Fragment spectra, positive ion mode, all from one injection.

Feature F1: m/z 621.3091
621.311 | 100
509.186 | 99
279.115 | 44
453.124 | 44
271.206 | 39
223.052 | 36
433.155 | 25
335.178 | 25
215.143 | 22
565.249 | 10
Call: C33H51O7P2+; most likely C33H50O7P2 as [M+H]+. No structure assigned. Observed at 750 s.
Annotated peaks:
621.311: C33H51O7P2+ precursor
565.249: C29H43O7P2+
509.186: C25H35O7P2+
453.124: C21H27O7P2+
433.155: C19H31O7P2+
335.178: C19H28O3P+
279.115: C15H20O3P+
271.206: C19H27O+
223.052: C11H12O3P+
215.143: C15H19O+
Ranked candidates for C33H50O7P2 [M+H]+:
CC(C)(C)c1ccc(OP2OCC3(CO2)COP(=O)(Oc2ccc(C(C)(C)C)cc2C(C)(C)C)OC3)c(C(C)(C)C)c1: 0.30
CC(C)(C)c1ccc(OP2(=O)OCC3(CO2)COP(=O)(c2ccc(C(C)(C)C)cc2C(C)(C)C)OC3)c(C(C)(C)C)c1 (in silico): 0.04
not listed: 0.66

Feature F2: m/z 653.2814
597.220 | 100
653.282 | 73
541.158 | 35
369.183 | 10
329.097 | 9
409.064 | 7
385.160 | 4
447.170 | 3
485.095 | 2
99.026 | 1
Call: C36H40F3N2O6+ fits the precursor and fragments; [M+H]+ of C36H39F3N2O6. Structure not assigned. Observed at 596 s.
Annotated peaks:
653.282: C36H40F3N2O6+ precursor
597.220: C32H32F3N2O6+
541.158: C28H24F3N2O6+

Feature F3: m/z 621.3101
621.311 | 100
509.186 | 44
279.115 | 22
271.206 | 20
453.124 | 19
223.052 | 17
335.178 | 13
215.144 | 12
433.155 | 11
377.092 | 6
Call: C33H51O7P2+; most likely C33H50O7P2 as [M+H]+. No structure assigned. Likely class: Benzene and substituted derivatives. Observed at 771 s.
Annotated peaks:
621.311: C33H51O7P2+ precursor
509.186: C25H35O7P2+
453.124: C21H27O7P2+
433.155: C19H31O7P2+
377.092: C15H23O7P2+
335.178: C19H28O3P+
279.115: C15H20O3P+
271.206: C19H27O+
223.052: C11H12O3P+
215.144: C15H19O+
Ranked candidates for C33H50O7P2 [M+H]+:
CC(C)(C)c1ccc(OP2OCC3(CO2)COP(=O)(Oc2ccc(C(C)(C)C)cc2C(C)(C)C)OC3)c(C(C)(C)C)c1: 0.30
CC(C)(C)c1ccc(OP2(=O)OCC3(CO2)COP(=O)(c2ccc(C(C)(C)C)cc2C(C)(C)C)OC3)c(C(C)(C)C)c1 (in silico): 0.04
not listed: 0.66

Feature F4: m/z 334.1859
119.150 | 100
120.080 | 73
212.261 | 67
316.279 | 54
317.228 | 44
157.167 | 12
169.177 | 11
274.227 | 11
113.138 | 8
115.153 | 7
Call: Unknown. Observed at 443 s.

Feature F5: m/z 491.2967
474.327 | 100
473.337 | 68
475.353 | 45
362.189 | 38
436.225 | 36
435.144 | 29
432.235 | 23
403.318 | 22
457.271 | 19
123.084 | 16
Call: Not annotated. Observed at 452 s.

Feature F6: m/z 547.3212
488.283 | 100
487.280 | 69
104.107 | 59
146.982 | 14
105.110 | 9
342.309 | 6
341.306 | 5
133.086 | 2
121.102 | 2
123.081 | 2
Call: Unknown. Observed at 552 s.

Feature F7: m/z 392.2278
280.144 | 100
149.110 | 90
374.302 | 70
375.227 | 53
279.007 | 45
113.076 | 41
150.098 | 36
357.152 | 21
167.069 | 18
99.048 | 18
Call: No confident match or formula. Observed at 681 s.

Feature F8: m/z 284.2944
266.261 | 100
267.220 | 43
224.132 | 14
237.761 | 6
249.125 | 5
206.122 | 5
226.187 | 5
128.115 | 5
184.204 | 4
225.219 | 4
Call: Composition C18H38NO+; not identified further. Observed at 638 s.

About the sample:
Organism or sample type: Homo sapiens
Mass spectrometer: LTQ Orbitrap Velos
Study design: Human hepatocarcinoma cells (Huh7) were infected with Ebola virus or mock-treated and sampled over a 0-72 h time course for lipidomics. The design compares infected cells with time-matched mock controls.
Sample: treatment: mock infection (no virus); extract: chloroform/methanol lipid phase (MPLEx); material: hepatocarcinoma cell line cells; time: 8 h; method: lipidomics LC-MS/MS positive mode, LTQ Orbitrap Velos
Data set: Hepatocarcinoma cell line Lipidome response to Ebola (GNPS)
